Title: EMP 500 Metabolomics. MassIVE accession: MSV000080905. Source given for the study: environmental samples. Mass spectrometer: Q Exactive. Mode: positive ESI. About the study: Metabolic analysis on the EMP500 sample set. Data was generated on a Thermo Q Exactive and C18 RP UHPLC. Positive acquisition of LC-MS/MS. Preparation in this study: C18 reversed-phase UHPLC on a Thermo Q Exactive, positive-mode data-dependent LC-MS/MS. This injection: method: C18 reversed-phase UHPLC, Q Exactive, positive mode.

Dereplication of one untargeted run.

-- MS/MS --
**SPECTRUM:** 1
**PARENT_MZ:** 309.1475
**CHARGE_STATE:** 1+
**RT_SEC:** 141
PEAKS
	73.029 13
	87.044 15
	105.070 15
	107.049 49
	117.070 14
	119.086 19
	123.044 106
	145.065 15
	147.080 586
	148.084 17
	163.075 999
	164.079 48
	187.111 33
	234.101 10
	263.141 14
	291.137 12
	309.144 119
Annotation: The ion is C20H21O3+.
Annotated peaks: 107.049 = C7H7O+; 123.044 = C7H7O2+ (loss of C13H14O); 147.080 = C10H11O+ (loss of C10H10O2); 163.075 = C10H11O2+ (loss of C10H10O)

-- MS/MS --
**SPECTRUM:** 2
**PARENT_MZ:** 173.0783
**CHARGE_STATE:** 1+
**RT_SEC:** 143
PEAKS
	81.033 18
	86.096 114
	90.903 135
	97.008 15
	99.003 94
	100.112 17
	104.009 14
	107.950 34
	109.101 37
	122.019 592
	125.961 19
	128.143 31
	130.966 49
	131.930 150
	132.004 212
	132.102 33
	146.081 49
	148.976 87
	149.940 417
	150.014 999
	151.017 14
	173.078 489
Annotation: Unknown.

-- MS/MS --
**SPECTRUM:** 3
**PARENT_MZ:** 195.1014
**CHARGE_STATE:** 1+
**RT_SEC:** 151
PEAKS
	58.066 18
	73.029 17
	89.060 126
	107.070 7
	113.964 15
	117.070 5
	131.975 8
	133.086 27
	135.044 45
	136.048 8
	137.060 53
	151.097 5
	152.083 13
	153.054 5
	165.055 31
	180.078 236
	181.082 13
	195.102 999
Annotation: The ion is C11H15O3+.
Annotated peaks: 73.029 = C3H5O2+ (loss of C8H10O); 135.044 = C8H7O2+ (loss of C3H8O); 137.060 = C8H9O2+ (loss of C3H6O); 165.055 = C9H9O3+ (loss of C2H6); 180.078 = C10H12O3+•; 195.102 = precursor
